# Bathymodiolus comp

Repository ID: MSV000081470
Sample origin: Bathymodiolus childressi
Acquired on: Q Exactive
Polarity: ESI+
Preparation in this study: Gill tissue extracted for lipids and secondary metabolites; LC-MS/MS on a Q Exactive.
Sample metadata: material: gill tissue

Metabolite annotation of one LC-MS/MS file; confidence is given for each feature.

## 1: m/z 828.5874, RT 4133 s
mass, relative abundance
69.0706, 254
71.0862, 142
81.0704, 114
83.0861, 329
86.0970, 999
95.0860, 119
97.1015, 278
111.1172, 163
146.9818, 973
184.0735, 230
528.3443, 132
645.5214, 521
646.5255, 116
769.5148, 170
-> Tentative composition C47H84NNaO7P+.
Fragment ions: 69.0706 C5H9+ | 71.0862 C5H11+ | 81.0704 C6H9+ | 83.0861 C6H11+ | 86.0970 C5H12N+ | 95.0860 C7H11+ | 97.1015 C7H13+ | 111.1172 C8H15+ | 146.9818 C2H5NaO4P+ | 528.3443 C26H52NNaO6P+ | 769.5148 C44H75NaO7P+ (C3H9N lost)

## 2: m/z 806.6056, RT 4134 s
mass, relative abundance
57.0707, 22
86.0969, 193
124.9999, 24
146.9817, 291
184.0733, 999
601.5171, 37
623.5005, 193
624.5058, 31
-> Likely formula C47H84NO7P ([M+H]+, ion C47H85NO7P+). Class: Glycerophospholipids.
Fragment ions: 86.0969 C5H12N+ | 184.0733 C5H15NO4P+

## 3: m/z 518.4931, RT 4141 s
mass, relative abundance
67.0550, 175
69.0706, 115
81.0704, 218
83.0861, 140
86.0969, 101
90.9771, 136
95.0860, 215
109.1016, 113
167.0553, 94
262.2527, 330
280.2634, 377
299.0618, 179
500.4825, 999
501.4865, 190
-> Likely formula C34H65NO3 ([M+H-H2O]+, ion C34H64NO2+).
Fragment ions: 67.0550 C5H7+ | 69.0706 C5H9+ | 81.0704 C6H9+ | 83.0861 C6H11+ | 86.0969 C5H12N+ | 95.0860 C7H11+ | 109.1016 C8H13+ | 280.2634 C18H34NO+ | 500.4825 C34H62NO+ (H2O lost)

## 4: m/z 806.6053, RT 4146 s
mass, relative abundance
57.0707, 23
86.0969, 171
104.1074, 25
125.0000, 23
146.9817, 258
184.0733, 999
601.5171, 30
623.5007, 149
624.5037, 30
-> Likely formula C47H84NO7P ([M+H]+, ion C47H85NO7P+). Class: Glycerophospholipids.
Fragment ions: 86.0969 C5H12N+ | 184.0733 C5H15NO4P+

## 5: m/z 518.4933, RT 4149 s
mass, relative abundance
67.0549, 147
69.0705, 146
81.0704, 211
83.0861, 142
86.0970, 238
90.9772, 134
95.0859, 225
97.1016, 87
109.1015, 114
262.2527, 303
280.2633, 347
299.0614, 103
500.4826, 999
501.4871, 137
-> Likely formula C34H65NO3 ([M+H-H2O]+, ion C34H64NO2+).
Fragment ions: 67.0549 C5H7+ | 69.0705 C5H9+ | 81.0704 C6H9+ | 83.0861 C6H11+ | 86.0970 C5H12N+ | 95.0859 C7H11+ | 97.1016 C7H13+ | 109.1015 C8H13+ | 262.2527 C18H32N+ | 500.4826 C34H62NO+ (H2O lost)

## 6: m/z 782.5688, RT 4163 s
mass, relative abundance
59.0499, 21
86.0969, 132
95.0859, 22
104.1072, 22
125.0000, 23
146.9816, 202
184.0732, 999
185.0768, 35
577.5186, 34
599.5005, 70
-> The ion is C42H82NNaO8P+. Class: Glycerophospholipids.
Fragment ions: 86.0969 C5H12N+ | 146.9816 C2H5NaO4P+

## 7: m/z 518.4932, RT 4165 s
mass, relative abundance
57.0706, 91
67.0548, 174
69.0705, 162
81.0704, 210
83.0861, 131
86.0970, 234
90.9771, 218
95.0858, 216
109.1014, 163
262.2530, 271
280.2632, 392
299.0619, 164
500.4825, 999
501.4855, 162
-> Likely formula C34H65NO3 ([M+H-H2O]+, ion C34H64NO2+).
Fragment ions: 57.0706 C4H9+ | 67.0548 C5H7+ | 69.0705 C5H9+ | 81.0704 C6H9+ | 83.0861 C6H11+ | 86.0970 C5H12N+ | 95.0858 C7H11+ | 109.1014 C8H13+ | 262.2530 C18H32N+ | 500.4825 C34H62NO+ (H2O lost)

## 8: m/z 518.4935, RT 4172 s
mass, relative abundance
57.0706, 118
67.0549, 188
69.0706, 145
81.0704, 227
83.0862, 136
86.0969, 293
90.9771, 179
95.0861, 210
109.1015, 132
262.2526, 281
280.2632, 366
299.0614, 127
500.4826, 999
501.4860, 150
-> Likely formula C34H65NO3 ([M+H-H2O]+, ion C34H64NO2+).
Fragment ions: 57.0706 C4H9+ | 67.0549 C5H7+ | 69.0706 C5H9+ | 81.0704 C6H9+ | 83.0862 C6H11+ | 86.0969 C5H12N+ | 95.0861 C7H11+ | 109.1015 C8H13+ | 500.4826 C34H62NO+ (H2O lost)

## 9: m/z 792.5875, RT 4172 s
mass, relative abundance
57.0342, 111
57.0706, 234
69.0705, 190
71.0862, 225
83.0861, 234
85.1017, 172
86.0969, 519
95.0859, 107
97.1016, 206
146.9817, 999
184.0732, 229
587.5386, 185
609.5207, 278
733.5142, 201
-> Level 4: C44H84NO7P | [M+Na]+.
Fragment ions: 57.0342 C3H5O+ | 57.0706 C4H9+ | 69.0705 C5H9+ | 71.0862 C5H11+ | 83.0861 C6H11+ | 85.1017 C6H13+ | 86.0969 C5H12N+ | 95.0859 C7H11+ | 97.1016 C7H13+ | 146.9817 C2H5NaO4P+ | 587.5386 C37H72NaO3+ | 733.5142 C41H75NaO7P+ (C3H9N lost)

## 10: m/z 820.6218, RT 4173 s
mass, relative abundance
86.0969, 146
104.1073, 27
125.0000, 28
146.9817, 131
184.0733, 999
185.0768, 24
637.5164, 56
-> Likely formula C48H86NO7P ([M+H]+, ion C48H87NO7P+). Class: Glycerophospholipids.
Fragment ions: 86.0969 C5H12N+ | 184.0733 C5H15NO4P+ | 637.5164 C35H74O7P+

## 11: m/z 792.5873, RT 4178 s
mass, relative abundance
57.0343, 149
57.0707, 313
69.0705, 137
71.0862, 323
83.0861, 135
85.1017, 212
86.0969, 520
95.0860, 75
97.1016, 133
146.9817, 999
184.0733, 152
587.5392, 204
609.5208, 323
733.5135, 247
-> Level 4: C44H84NO7P | [M+Na]+.
Fragment ions: 57.0343 C3H5O+ | 57.0707 C4H9+ | 69.0705 C5H9+ | 71.0862 C5H11+ | 83.0861 C6H11+ | 85.1017 C6H13+ | 86.0969 C5H12N+ | 95.0860 C7H11+ | 97.1016 C7H13+ | 146.9817 C2H5NaO4P+ | 587.5392 C37H72NaO3+

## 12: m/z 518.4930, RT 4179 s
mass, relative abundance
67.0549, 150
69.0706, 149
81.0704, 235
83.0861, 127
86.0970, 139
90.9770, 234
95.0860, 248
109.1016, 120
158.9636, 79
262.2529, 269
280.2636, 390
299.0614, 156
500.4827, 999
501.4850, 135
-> The ion is C34H64NO2+.
Fragment ions: 67.0549 C5H7+ | 69.0706 C5H9+ | 81.0704 C6H9+ | 83.0861 C6H11+ | 86.0970 C5H12N+ | 95.0860 C7H11+ | 109.1016 C8H13+ | 262.2529 C18H32N+ | 280.2636 C18H34NO+ | 500.4827 C34H62NO+ (H2O lost)

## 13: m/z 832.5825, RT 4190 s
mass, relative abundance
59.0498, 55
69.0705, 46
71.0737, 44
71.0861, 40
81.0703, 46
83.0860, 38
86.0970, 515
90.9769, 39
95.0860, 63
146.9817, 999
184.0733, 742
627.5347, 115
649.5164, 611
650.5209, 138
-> Tentative composition C46H84NNaO8P+. Class: Glycerophospholipids.
Fragment ions: 59.0498 C3H7O+ | 69.0705 C5H9+ | 71.0861 C5H11+ | 81.0703 C6H9+ | 86.0970 C5H12N+ | 95.0860 C7H11+ | 146.9817 C2H5NaO4P+

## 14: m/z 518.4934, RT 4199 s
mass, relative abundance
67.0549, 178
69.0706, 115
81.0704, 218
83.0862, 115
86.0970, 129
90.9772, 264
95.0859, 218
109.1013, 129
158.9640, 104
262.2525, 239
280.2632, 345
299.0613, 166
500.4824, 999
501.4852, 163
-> Likely formula C34H65NO3 ([M+H-H2O]+, ion C34H64NO2+).
Fragment ions: 67.0549 C5H7+ | 69.0706 C5H9+ | 81.0704 C6H9+ | 83.0862 C6H11+ | 86.0970 C5H12N+ | 95.0859 C7H11+ | 109.1013 C8H13+ | 500.4824 C34H62NO+ (H2O lost)

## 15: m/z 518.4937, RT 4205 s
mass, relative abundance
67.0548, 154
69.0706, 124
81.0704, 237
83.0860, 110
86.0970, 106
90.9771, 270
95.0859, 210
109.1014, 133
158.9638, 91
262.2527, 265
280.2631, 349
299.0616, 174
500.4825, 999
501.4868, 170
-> Likely formula C34H65NO3 ([M+H-H2O]+, ion C34H64NO2+).
Fragment ions: 67.0548 C5H7+ | 69.0706 C5H9+ | 81.0704 C6H9+ | 83.0860 C6H11+ | 86.0970 C5H12N+ | 95.0859 C7H11+ | 109.1014 C8H13+ | 262.2527 C18H32N+ | 500.4825 C34H62NO+ (H2O lost)

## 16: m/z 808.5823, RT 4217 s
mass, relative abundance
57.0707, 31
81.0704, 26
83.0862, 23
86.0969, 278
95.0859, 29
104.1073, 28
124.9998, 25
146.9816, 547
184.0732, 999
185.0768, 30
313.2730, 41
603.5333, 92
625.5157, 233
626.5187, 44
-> Tentative composition C44H84NNaO8P+.
Fragment ions: 86.0969 C5H12N+ | 146.9816 C2H5NaO4P+ | 603.5333 C37H72NaO4+

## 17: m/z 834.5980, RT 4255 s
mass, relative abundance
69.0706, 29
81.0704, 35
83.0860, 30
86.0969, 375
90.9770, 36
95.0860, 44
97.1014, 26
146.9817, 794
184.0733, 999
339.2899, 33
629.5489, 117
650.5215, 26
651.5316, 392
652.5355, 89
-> The ion is C46H86NNaO8P+. Class: Glycerophospholipids.
Fragment ions: 86.0969 C5H12N+ | 95.0860 C7H11+ | 146.9817 C2H5NaO4P+ | 629.5489 C39H74NaO4+

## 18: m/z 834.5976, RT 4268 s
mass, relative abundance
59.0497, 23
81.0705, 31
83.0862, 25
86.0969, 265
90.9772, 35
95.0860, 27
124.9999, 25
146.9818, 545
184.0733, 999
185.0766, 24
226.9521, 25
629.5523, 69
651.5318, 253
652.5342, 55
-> [M+H]+ of PC 40:6, C48H84NO8P.
Fragment ions: 86.0969 C5H12N+ | 184.0733 C5H15NO4P+ | 629.5523 C41H73O4+

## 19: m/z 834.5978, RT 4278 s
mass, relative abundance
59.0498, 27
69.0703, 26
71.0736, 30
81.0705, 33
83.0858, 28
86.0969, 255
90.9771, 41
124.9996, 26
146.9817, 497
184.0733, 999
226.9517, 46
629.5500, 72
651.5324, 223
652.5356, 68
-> [M+H]+ of PC 40:6, C48H84NO8P.
Fragment ions: 86.0969 C5H12N+ | 184.0733 C5H15NO4P+ | 629.5500 C41H73O4+ | 651.5324 C36H76O7P+

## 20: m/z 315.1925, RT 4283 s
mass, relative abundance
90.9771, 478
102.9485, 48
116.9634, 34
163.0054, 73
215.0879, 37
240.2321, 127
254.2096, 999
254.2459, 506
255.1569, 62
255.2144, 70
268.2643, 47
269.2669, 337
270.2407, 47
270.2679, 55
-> No annotation.

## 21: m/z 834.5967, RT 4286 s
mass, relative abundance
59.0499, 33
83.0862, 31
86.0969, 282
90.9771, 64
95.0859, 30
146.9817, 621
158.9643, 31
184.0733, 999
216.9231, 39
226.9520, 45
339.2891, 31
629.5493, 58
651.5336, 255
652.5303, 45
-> [M+H]+ of PC 40:6, C48H84NO8P.
Fragment ions: 86.0969 C5H12N+ | 184.0733 C5H15NO4P+ | 651.5336 C36H76O7P+

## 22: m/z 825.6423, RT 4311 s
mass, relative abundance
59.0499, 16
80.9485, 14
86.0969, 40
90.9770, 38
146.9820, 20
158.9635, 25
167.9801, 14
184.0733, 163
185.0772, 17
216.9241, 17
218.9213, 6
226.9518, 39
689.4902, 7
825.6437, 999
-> Unassigned.

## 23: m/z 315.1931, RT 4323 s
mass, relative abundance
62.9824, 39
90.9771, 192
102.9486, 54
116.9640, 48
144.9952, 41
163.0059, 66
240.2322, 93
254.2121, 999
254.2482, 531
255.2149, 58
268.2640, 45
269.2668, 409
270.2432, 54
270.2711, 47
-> No confident match or formula.

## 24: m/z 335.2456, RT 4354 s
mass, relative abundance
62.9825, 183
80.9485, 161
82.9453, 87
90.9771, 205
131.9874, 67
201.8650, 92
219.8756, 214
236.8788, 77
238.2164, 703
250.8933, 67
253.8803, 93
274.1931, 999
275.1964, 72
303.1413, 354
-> Not annotated.

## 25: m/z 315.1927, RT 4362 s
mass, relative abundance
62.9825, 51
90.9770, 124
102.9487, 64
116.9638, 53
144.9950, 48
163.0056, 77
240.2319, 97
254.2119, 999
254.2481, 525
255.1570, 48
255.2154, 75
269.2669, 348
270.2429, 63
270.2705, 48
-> No annotation.

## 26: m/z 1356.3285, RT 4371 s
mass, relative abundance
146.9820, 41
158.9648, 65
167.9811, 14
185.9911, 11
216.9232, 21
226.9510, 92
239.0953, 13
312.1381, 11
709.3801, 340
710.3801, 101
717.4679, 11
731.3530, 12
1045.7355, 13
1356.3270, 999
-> No confident match or formula.

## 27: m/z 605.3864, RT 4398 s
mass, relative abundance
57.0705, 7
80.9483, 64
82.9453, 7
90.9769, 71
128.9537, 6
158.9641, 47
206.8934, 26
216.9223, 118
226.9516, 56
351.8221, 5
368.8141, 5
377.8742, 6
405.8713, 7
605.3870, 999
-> Not annotated.

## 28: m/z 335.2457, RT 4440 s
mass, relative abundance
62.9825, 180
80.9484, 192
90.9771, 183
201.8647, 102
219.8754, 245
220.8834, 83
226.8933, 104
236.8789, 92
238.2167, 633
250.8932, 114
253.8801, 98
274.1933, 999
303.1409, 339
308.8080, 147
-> Unknown.

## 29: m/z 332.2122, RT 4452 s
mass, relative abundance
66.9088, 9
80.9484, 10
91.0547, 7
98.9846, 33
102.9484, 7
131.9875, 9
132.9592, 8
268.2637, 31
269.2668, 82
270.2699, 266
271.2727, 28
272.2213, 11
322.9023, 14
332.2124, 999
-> Not annotated.

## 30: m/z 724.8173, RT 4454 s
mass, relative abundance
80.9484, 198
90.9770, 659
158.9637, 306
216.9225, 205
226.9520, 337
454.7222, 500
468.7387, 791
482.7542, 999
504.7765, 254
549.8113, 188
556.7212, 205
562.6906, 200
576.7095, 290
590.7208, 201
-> Unassigned.

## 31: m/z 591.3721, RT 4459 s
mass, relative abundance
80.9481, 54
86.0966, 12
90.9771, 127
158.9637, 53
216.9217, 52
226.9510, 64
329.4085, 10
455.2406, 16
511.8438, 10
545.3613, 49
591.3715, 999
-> No annotation.

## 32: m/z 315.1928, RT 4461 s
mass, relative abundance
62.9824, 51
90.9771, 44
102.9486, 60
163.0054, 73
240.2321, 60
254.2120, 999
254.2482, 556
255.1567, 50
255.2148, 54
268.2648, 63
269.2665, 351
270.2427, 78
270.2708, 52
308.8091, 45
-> Not annotated.

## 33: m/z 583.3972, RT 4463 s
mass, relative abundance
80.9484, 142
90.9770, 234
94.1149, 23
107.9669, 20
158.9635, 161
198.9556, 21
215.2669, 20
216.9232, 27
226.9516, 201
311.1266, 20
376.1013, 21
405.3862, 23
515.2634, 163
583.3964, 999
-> Unassigned.
